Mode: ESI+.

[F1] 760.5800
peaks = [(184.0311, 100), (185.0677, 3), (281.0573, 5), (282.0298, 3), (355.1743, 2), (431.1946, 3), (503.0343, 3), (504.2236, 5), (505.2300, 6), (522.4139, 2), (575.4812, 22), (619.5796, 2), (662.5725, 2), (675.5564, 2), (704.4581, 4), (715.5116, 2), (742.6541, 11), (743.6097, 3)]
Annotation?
The ion is C42H83NO8P+. Likely class: Glycerophospholipids. (p = 0.97). Elutes at 27.8 min.

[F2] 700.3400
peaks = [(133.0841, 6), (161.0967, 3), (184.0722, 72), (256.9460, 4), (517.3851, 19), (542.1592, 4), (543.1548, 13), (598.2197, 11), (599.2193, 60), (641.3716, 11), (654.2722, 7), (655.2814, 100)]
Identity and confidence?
Unassigned. Elutes at 24.3 min.

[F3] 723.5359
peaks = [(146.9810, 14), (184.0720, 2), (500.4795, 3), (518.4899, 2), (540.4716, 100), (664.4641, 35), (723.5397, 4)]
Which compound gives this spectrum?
Lipid SM 34:2;O2 (C39H77N2O6P, [M+Na]+); chains and positions are not fixed. (p = 0.98). Elutes at 41.4 min.
Peak formulas, by exact mass: 146.9810 C2H5NaO4P+; 540.4716 C34H63NNaO2+ (C5H14NO4P lost); 664.4641 C36H68NNaO6P+ (C3H9N lost); 723.5397 precursor

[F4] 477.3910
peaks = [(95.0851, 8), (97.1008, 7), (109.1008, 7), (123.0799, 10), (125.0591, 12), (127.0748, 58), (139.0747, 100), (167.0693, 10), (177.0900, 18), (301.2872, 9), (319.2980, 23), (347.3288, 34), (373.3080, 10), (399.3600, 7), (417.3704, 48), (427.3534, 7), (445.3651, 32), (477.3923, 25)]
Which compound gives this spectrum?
The ion is C30H53O4+. (p = 0.99). Elutes at 27.6 min.
Peak formulas, by exact mass: 95.0851 C7H11+; 97.1008 C7H13+; 109.1008 C8H13+; 123.0799 C8H11O+; 125.0591 C7H9O2+; 127.0748 C7H11O2+; 139.0747 C8H11O2+; 167.0693 C9H11O3+; 177.0900 C11H13O2+; 301.2872 C22H37+ (C8H16O4 lost); 319.2980 C22H39O+ (C8H14O3 lost); 347.3288 C24H43O+ (C6H10O3 lost); 373.3080 C25H41O2+ (C5H12O2 lost); 399.3600 C28H47O+ (C2H6O3 lost); 417.3704 C28H49O2+ (C2H4O2 lost); 427.3534 C29H47O2+ (CH6O2 lost); 445.3651 C29H49O3+ (CH4O lost); 477.3923 precursor

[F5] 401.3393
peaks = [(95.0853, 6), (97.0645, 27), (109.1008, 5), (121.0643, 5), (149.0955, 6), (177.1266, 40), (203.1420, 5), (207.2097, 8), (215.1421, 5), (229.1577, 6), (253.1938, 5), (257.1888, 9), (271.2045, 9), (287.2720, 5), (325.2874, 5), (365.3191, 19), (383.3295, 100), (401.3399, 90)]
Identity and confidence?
Formula C27H44O2, ion [M+H]+. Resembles 7-alpha-hydroxy-4-cholesten-3-one (CC(C)CCCC(C)C1CCC2C3C(O)CC4=CC(=O)CCC4(C)C3CCC12C) but not peak for peak; possibly an isomer. Alternative with the same formula: 7alpha-Hydroxy-4-cholesten-3-one (CC(C)CCCC(C)C1CCC2C3C(O)C=C4CC(=O)CCC4(C)C3CCC12C). (Lipids and lipid-like molecules / Steroids and steroid derivatives). Elutes at 27.1 min.
Peak formulas, by exact mass: 95.0853 C7H11+; 97.0645 C6H9O+; 109.1008 C8H13+; 121.0643 C8H9O+; 149.0955 C10H13O+; 177.1266 C12H17O+; 203.1420 C14H19O+ (C13H26O lost); 207.2097 C15H27+ (C12H18O2 lost); 229.1577 C16H21O+ (C11H24O lost); 257.1888 C18H25O+ (C9H20O lost); 271.2045 C19H27O+ (C8H18O lost); 287.2720 C21H35+ (C6H10O2 lost); 325.2874 C24H37+ (C3H8O2 lost); 365.3191 C27H41+ (2 H2O lost); 383.3295 C27H43O+ (H2O lost); 401.3399 precursor

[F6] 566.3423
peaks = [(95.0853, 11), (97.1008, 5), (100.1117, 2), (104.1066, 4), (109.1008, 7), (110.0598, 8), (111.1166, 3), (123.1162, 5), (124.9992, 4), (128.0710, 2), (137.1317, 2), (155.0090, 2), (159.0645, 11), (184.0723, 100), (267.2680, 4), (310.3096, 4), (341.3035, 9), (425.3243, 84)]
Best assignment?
The ion is C27H53NO9P+. Likely class: Glycerophospholipids. (p = 1.00). Elutes at 21.0 min.
Peak formulas, by exact mass: 95.0853 C7H11+; 97.1008 C7H13+; 104.1066 C5H14NO+; 109.1008 C8H13+; 110.0598 C6H8NO+; 123.1162 C9H15+; 159.0645 C7H11O4+; 184.0723 C5H15NO4P+; 267.2680 C18H35O+; 310.3096 C20H40NO+; 341.3035 C21H41O3+; 425.3243 C25H45O5+ (C2H8NO4P lost)

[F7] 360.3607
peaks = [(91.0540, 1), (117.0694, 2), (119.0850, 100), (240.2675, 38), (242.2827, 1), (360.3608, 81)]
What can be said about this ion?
The ion is C25H46N+. Likely class: Benzene and substituted derivatives. (p = 1.00). Elutes at 18.0 min.
Peak formulas, by exact mass: 119.0850 C9H11+; 240.2675 C16H34N+ (C9H12 lost); 360.3608 precursor

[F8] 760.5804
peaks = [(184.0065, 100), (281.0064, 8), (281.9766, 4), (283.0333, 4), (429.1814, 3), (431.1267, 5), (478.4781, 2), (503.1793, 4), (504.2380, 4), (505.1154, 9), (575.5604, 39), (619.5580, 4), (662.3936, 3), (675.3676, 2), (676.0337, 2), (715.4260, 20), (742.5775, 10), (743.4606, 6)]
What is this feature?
The ion is C42H83NO8P+. Likely class: Glycerophospholipids. (p = 0.96). Elutes at 30.3 min.

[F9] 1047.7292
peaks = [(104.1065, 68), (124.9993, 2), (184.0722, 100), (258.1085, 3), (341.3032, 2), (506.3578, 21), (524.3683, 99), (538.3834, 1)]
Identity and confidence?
The ion is C52H109N2O14P2+. Likely class: Glycerophospholipids. (p = 0.99). Elutes at 21.1 min.
Peak formulas, by exact mass: 104.1065 C5H14NO+; 184.0722 C5H15NO4P+; 506.3578 C26H53NO6P+

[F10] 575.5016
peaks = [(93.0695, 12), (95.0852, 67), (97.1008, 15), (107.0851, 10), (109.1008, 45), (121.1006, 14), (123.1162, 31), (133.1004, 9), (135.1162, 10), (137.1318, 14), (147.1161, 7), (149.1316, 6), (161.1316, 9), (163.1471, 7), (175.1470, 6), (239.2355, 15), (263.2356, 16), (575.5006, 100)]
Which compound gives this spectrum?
C37H67O4+; most likely C37H68O5 as [M+H-H2O]+. No structure assigned. Likely class: Glycerolipids. (p = 0.95). Elutes at 38.9 min.
Peak formulas, by exact mass: 93.0695 C7H9+; 95.0852 C7H11+; 97.1008 C7H13+; 107.0851 C8H11+; 109.1008 C8H13+; 121.1006 C9H13+; 123.1162 C9H15+; 133.1004 C10H13+; 135.1162 C10H15+; 137.1318 C10H17+; 147.1161 C11H15+; 149.1316 C11H17+; 161.1316 C12H17+; 163.1471 C12H19+; 175.1470 C13H19+; 239.2355 C16H31O+; 263.2356 C18H31O+; 575.5006 precursor

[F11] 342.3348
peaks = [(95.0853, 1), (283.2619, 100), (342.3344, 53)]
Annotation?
The ion is C21H44NO2+. Likely class: Organonitrogen compounds. (p = 0.98). Elutes at 21.6 min.
Possible structures for C21H44NO2 [M]+ (probability): 0.12 hexadecanoylcholine, CCCCCCCCCCCCCCCC(=O)OCC[N+](C)(C)C; 0.88 none of these
Peak formulas, by exact mass: 283.2619 C18H35O2+ (C3H9N lost); 342.3344 precursor

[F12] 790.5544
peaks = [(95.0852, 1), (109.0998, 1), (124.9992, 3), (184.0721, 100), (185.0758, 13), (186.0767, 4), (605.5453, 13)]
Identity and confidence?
C42H81NO10P+; most likely C42H80NO10P as [M+H]+. No structure assigned. Likely class: Glycerophospholipids. (p = 0.93). Elutes at 27.9 min.
Peak formulas, by exact mass: 184.0721 C5H15NO4P+; 605.5453 C39H73O4+ (C3H8NO6P lost)

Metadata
Organism: Mus musculus
MS platform: LTQ Orbitrap Velos
Run details: material: lung; method: lipidomics LC-MS/MS positive mode, LTQ Orbitrap Velos; time: 4 days
Dataset: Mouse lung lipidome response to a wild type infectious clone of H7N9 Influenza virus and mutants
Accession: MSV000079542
